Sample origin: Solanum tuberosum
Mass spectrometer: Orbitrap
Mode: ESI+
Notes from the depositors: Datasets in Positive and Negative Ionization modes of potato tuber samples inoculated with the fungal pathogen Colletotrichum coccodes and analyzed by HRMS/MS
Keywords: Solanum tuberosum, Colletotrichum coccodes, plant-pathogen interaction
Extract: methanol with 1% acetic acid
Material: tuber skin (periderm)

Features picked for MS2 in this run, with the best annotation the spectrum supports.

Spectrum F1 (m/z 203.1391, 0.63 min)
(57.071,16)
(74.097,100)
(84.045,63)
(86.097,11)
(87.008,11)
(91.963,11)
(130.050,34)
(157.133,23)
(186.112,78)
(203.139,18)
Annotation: C9H19N2O3+; most likely C9H18N2O3 as [M+H]+. No structure assigned. Class: Carboxylic acids and derivatives.
Assigned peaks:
  203.139 = precursor
  186.112 = C9H16NO3+ (NH3 lost)
  157.133 = C8H17N2O+ (CH2O2 lost)
  130.050 = C5H8NO3+ (C4H11N lost)
  87.008 = C3H3O3+ (C6H16N2 lost)
  86.097 = C5H12N+ (C4H7NO3 lost)
  84.045 = C4H6NO+ (C5H13NO2 lost)
  74.097 = C4H12N+ (C5H7NO3 lost)
  57.071 = C4H9+ (C5H10N2O3 lost)
Structure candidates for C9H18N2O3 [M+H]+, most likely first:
  2-amino-5-(butylamino)-5-oxopentanoic acid, CCCCNC(=O)CCC(N)C(=O)O, p=5%
  2-amino-5-(2-methylpropylamino)-5-oxopentanoic acid, CC(C)CNC(=O)CCC(N)C(=O)O (in silico), p=5%
  not listed, p=90%

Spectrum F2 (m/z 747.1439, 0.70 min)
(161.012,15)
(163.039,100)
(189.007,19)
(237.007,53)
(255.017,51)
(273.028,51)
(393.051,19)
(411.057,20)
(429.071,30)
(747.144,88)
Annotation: Unassigned.

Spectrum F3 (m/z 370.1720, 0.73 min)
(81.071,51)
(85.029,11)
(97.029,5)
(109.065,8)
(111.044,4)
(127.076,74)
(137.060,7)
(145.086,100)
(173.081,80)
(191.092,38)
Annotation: C14H28NO10+; most likely C14H24O10 as [M+NH4]+. No structure assigned.
Assigned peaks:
  191.092 = C8H15O5+ (C6H13NO5 lost)
  173.081 = C8H13O4+ (C6H15NO6 lost)
  145.086 = C7H13O3+
  137.060 = C8H9O2+
  127.076 = C7H11O2+
  111.044 = C6H7O2+
  109.065 = C7H9O+
  97.029 = C5H5O2+
  85.029 = C4H5O2+
  81.071 = C6H9+

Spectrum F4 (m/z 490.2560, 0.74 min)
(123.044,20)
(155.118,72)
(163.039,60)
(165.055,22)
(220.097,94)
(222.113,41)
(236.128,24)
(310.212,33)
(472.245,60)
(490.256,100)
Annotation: C25H36N3O7+; most likely C25H35N3O7 as [M+H]+. No structure assigned. Class: Phenols.
Assigned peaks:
  490.256 = precursor
  472.245 = C25H34N3O6+ (H2O lost)
  310.212 = C16H28N3O3+ (C9H8O4 lost)
  236.128 = C13H18NO3+
  222.113 = C12H16NO3+
  220.097 = C12H14NO3+
  165.055 = C9H9O3+
  163.039 = C9H7O3+
  155.118 = C8H15N2O+
  123.044 = C7H7O2+
Structure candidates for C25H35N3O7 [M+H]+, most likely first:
  O=C(CCc1ccc(O)c(O)c1)NCCCCNCCCNC(=O)CC(O)c1ccc(O)c(O)c1 (in silico), p=14%
  O=C(CCc1ccc(O)c(O)c1)NCCCNCCCCNC(=O)CC(O)c1ccc(O)c(O)c1 (in silico), p=3%
  not listed, p=83%

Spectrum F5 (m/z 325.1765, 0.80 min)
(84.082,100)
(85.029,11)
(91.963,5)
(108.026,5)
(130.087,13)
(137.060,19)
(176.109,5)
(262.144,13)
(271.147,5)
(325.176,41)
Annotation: C16H25N2O5+; most likely C16H24N2O5 as [M+H]+. No structure assigned.
Assigned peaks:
  325.176 = precursor
  262.144 = C15H20NO3+ (CH5NO2 lost)
  137.060 = C8H9O2+ (C8H16N2O3 lost)
  130.087 = C6H12NO2+ (C10H13NO3 lost)
  85.029 = C4H5O2+
  84.082 = C5H10N+
Structure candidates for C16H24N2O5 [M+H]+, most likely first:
  COc1cc(CCC(=O)NCCCCC(N)C(=O)O)ccc1O (in silico), p=7%
  COc1cc(CCC(=O)NC(CCCCN)C(=O)O)ccc1O (in silico), p=5%
  not listed, p=88%

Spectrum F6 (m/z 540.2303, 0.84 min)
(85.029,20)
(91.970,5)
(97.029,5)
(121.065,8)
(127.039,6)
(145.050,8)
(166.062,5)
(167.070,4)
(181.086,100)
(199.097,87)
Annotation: C22H38NO14+; most likely C22H34O14 as [M+NH4]+. No structure assigned. Class: Prenol lipids.
Assigned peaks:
  199.097 = C10H15O4+
  181.086 = C10H13O3+
  167.070 = C9H11O3+
  145.050 = C6H9O4+
  127.039 = C6H7O3+
  121.065 = C8H9O+
  97.029 = C5H5O2+
  85.029 = C4H5O2+
Structure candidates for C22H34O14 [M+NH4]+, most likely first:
  CC1CCC2C(C(=O)OC3OC(CO)C(O)C(O)C3O)=COC(OC3OC(CO)C(O)C(O)C3O)C12, p=16%
  CC1CCC2C(C(=O)O)=COC(OC3OC(COC4OC(CO)C(O)C(O)C4O)C(O)C(O)C3O)C12, p=11%
  not listed, p=73%

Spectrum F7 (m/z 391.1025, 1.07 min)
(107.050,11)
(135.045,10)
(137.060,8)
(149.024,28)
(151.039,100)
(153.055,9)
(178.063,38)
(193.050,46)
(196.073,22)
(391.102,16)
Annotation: Tentative composition C19H19O9+.
Assigned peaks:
  391.102 = precursor
  196.073 = C10H12O4+•
  193.050 = C10H9O4+ (C9H10O5 lost)
  178.063 = C10H10O3+•
  153.055 = C8H9O3+
  151.039 = C8H7O3+
  149.024 = C8H5O3+
  137.060 = C8H9O2+
  135.045 = C8H7O2+
  107.050 = C7H7O+

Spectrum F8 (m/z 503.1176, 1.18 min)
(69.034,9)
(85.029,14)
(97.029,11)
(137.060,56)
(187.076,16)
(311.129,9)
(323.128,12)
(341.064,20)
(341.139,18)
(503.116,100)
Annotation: C22H24NaO12+; most likely C22H24O12 as [M+Na]+. No structure assigned.
Assigned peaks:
  503.116 = precursor
  341.064 = C16H14NaO7+ (C6H10O5 lost)
  323.128 = C20H19O4+ (C2H5NaO8 lost)
  311.129 = C19H19O4+ (C3H5NaO8 lost)
  187.076 = C12H11O2+
  137.060 = C8H9O2+
  97.029 = C5H5O2+
  85.029 = C4H5O2+
  69.034 = C4H5O+

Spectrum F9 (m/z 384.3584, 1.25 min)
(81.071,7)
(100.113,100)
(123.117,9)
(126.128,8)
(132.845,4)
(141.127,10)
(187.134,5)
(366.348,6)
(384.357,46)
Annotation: Level 4: C22H45N3O2 | [M+H]+.
Assigned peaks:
  384.357 = precursor
  366.348 = C22H44N3O+ (H2O lost)
  141.127 = C9H17O+
  126.128 = C8H16N+
  123.117 = C9H15+
  100.113 = C6H14N+
  81.071 = C6H9+

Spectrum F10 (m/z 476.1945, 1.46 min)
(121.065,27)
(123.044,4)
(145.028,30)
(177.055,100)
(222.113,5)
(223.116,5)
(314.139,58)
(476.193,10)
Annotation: C24H30NO9+; most likely C24H29NO9 as [M+H]+. No structure assigned. Class: Organooxygen compounds.
Assigned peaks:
  476.193 = precursor
  314.139 = C18H20NO4+ (C6H10O5 lost)
  222.113 = C12H16NO3+
  177.055 = C10H9O3+
  145.028 = C9H5O2+
  123.044 = C7H7O2+
  121.065 = C8H9O+
Structure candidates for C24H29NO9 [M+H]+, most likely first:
  COc1cc(C=CC(=O)NCCc2ccc(O)cc2)ccc1OC1OC(CO)C(O)C(O)C1O, p=47%
  N-feruloyl tyramine-4-O-glucoside, COc1cc(C=CC(=O)NCCc2ccc(OC3OC(CO)C(O)C(O)C3O)cc2)ccc1O, p=30%
  not listed, p=23%

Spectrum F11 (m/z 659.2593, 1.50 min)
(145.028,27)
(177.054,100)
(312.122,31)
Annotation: The ion is C36H39N2O10+.
Assigned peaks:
  312.122 = C18H18NO4+
  177.054 = C10H9O3+
  145.028 = C9H5O2+

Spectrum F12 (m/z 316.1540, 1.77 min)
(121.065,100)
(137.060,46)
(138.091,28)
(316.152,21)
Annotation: C18H22NO4+; most likely C18H21NO4 as [M+H]+. No structure assigned. Class: Phenols.
Assigned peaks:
  316.152 = precursor
  138.091 = C8H12NO+ (C10H10O3 lost)
  137.060 = C8H9O2+ (C10H13NO2 lost)
  121.065 = C8H9O+ (C10H13NO3 lost)
Structure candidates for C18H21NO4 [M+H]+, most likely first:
  n-dihydroferuloyltyramine, COc1cc(CCC(=O)NCCc2ccc(O)cc2)ccc1O, p=46%
  not listed, p=54%
